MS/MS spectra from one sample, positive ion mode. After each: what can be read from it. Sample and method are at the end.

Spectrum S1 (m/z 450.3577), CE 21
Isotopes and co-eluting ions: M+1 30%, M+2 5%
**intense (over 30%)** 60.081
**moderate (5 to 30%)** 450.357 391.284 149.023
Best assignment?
Main product ions: 391.284 C24H39O4+, 149.023 C8H5O3+, 60.081 C3H10N+. The ion is C27H48NO4+. tR 9.9 min.

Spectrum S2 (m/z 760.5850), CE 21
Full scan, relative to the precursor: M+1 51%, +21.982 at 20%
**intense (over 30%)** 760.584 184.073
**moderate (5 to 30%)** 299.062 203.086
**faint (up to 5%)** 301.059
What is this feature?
Peaks explained: 203.086 C16H11+, 184.073 C5H15NO4P+. PC 34:1, C42H82NO8P, [M+H]+; phosphatidylcholine by its class-specific fragments. Sum composition; the individual chains are not resolved. tR 9.8 min.

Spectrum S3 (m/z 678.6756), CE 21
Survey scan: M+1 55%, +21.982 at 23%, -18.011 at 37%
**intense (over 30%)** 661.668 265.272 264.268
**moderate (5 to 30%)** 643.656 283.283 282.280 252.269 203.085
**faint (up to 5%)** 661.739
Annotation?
Fragment formulas: 282.280 C18H36NO+, 264.268 C18H34N+, 252.269 C17H34N+. [M+H]+ of Cer 18:1;O2/26:0, C44H87NO3 (rule-based lipid annotation). tR 9.7 min.

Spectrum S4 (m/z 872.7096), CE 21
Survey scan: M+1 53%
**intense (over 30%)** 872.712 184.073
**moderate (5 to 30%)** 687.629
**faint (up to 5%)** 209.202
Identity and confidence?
Peaks explained: 687.629 C45H83O4+, 184.073 C5H15NO4P+. PC 42:1, C50H98NO8P, [M+H]+; phosphatidylcholine by its class-specific fragments. Only the total of carbons and double bonds is known. tR 9.9 min.

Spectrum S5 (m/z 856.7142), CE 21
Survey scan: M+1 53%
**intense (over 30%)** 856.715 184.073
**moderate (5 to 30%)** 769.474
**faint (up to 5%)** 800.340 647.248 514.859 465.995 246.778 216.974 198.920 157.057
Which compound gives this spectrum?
[M+H]+ of PC O-42:2, C50H98NO7P (rule-based lipid annotation). tR 9.8 min.

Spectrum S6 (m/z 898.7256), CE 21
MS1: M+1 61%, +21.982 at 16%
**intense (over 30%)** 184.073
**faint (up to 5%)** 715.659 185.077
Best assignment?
Main product ions: 715.659 C47H87O4+, 184.073 C5H15NO4P+. PC 44:2, C52H100NO8P, [M+H]+; phosphatidylcholine by its class-specific fragments. tR 10.0 min.

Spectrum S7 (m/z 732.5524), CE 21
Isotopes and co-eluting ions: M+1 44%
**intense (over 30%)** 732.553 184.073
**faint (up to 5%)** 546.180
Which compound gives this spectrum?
Lipid: PC 32:1 (C40H78NO8P, [M+H]+). tR 9.9 min.

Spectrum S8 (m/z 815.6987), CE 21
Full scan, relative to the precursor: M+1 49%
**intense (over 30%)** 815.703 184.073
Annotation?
Lipid: SM 42:1;O2 (C47H95N2O6P, [M+H]+). tR 9.8 min.

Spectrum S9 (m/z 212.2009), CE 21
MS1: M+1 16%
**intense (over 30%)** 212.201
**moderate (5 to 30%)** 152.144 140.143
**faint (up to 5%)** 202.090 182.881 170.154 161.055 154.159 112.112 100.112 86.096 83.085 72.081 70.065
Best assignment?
Main product ions: 170.154 C10H20NO+, 152.144 C10H18N+, 140.143 C9H18N+, 112.112 C7H14N+, 86.096 C5H12N+, 72.081 C4H10N+. The ion is C13H26NO+. tR 9.9 min.

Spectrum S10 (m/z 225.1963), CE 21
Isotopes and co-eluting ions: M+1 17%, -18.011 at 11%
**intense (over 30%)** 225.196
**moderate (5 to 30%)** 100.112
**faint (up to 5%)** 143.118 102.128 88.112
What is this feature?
Fragments: 143.118 C7H15N2O+, 102.128 C6H16N+, 100.112 C6H14N+, 88.112 C5H14N+. [M+H]+ of C13H24N2O: Dicyclohexylurea, O=C(NC1CCCCC1)NC1CCCCC1. Class: Organic carbonic acids and derivatives. tR 9.7 min.
Ranked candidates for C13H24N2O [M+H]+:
Dicyclohexylurea, O=C(NC1CCCCC1)NC1CCCCC1: 0.92
not listed: 0.08

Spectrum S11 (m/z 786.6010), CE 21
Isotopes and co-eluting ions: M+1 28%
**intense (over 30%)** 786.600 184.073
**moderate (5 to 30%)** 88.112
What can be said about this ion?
Main product ions: 184.073 C5H15NO4P+, 88.112 C5H14N+. Fragments are those of a phosphatidylcholine. Mass fits PC 36:2, C44H84NO8P, as [M+H]+. tR 9.7 min.

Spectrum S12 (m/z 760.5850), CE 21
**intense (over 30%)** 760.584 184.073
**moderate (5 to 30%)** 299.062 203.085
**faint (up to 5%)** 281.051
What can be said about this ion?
Fragment formulas: 203.085 C16H11+, 184.073 C5H15NO4P+. C42H83NO8P+; most likely C42H82NO8P as [M+H]+. No structure assigned. tR 10.0 min.

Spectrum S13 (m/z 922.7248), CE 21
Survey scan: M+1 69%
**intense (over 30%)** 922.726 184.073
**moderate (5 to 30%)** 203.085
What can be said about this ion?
Lipid: PC 46:4 (C54H100NO8P, [M+H]+). tR 9.8 min.

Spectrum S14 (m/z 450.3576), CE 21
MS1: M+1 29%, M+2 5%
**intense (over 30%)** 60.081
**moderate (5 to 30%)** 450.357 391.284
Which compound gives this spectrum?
Fragment formulas: 391.284 C24H39O4+, 60.081 C3H10N+. The ion is C27H48NO4+. tR 9.7 min.

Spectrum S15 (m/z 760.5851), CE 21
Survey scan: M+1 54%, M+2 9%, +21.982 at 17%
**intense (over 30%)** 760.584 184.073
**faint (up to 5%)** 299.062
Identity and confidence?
[M+H]+ of PC 34:1, C42H82NO8P (rule-based lipid annotation). tR 9.7 min.

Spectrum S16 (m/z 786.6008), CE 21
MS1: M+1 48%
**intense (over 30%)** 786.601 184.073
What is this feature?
Level 3: PC 36:2 | C44H84NO8P | [M+H]+. tR 9.9 min.

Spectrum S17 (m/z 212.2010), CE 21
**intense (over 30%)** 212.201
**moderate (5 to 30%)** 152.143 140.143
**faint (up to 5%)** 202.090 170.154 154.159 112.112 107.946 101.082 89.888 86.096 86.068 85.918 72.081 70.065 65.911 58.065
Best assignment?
Fragments: 152.143 C10H18N+, 140.143 C9H18N+, 112.112 C7H14N+. The ion is C13H26NO+. tR 9.7 min.

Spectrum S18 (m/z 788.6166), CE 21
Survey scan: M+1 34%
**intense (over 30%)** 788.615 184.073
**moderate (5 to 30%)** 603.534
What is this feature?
Main product ions: 603.534 C39H71O4+, 184.073 C5H15NO4P+. phosphatidylcholine; PC 36:1; C44H86NO8P; [M+H]+. Sum composition; the individual chains are not resolved. tR 9.9 min.

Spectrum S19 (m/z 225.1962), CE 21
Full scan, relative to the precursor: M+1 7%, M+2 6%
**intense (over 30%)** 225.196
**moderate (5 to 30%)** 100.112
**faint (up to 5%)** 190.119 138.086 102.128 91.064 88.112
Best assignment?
Fragments: 102.128 C6H16N+, 100.112 C6H14N+. [M+H]+ of C13H24N2O: Dicyclohexylurea, O=C(NC1CCCCC1)NC1CCCCC1. tR 9.9 min.
Ranked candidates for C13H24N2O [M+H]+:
Dicyclohexylurea, O=C(NC1CCCCC1)NC1CCCCC1: 0.91
not listed: 0.09

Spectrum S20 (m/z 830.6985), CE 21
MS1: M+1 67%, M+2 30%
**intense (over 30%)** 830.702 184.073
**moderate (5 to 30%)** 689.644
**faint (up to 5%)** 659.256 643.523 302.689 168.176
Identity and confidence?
Fragments: 689.644 C45H85O4+, 184.073 C5H15NO4P+. [M+H]+ of PC O-40:1, C48H96NO7P (rule-based lipid annotation). tR 9.8 min.

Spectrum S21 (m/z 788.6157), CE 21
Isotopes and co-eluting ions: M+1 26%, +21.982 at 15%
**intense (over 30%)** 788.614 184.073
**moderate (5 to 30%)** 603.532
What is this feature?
Fragments are those of a phosphatidylcholine. Mass fits PC 36:1, C44H86NO8P, as [M+H]+. tR 9.8 min.

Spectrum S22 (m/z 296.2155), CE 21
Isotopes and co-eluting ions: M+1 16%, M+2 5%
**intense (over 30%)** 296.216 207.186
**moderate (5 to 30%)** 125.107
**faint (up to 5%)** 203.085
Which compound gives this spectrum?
Assigned ions: 207.186 C13H23N2+, 125.107 C7H13N2+. Formula C16H29N3S ([M+H]+), rings plus double bonds: 4. No structure assigned. tR 10.0 min.

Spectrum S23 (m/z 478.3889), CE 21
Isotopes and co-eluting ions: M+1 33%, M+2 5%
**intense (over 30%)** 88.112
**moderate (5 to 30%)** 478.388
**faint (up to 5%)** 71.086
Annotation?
Assigned ions: 88.112 C5H14N+, 71.086 C5H11+. Best ion formula, uncertain: C29H52NO4+. tR 9.9 min.

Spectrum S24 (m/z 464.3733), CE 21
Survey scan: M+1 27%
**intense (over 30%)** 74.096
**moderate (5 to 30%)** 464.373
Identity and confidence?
Best ion formula, uncertain: C28H50NO4+. tR 9.8 min.

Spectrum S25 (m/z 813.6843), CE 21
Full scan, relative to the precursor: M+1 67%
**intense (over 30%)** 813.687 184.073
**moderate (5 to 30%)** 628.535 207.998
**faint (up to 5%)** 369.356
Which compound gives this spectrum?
[M+H]+ of SM 42:2;O2, C47H93N2O6P (rule-based lipid annotation). tR 9.7 min.

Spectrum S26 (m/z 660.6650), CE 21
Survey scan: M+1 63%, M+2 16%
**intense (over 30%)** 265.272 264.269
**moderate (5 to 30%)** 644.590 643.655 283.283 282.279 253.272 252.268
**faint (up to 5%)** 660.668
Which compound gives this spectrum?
Assigned ions: 282.279 C18H36NO+, 264.269 C18H34N+, 252.268 C17H34N+. The ion is C44H86NO2+. tR 9.8 min.

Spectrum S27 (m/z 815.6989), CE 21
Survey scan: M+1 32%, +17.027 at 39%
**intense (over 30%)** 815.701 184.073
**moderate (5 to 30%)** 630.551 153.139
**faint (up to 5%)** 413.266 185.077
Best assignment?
Assigned ions: 184.073 C5H15NO4P+, 153.139 C9H17N2+. Lipid: SM 42:1;O2 (C47H95N2O6P, [M+H]+). tR 10.0 min.

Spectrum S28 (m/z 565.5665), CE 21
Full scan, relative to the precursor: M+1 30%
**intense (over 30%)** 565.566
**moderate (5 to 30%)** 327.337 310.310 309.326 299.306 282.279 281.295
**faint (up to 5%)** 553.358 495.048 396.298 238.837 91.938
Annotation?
The ion is C36H73N2O2+. tR 9.9 min.

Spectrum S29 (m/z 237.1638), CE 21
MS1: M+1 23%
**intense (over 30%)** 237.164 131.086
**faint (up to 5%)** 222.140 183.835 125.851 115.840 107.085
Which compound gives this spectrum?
The ion is C18H21+. tR 9.7 min.

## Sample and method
Species: Homo sapiens; human cytomegalovirus
MS platform: Thermo Orbitrap Exploris 240
Preparation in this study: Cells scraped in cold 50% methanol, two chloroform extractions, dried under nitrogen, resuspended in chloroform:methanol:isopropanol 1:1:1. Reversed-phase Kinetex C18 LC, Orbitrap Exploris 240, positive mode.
Method: positive mode, reversed phase C18
Strain: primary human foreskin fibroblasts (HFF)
Material: cultured primary fibroblast cells
Treatment: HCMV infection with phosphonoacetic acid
Dose: 100 ug/mL
Time: 72 hours post infection
Study: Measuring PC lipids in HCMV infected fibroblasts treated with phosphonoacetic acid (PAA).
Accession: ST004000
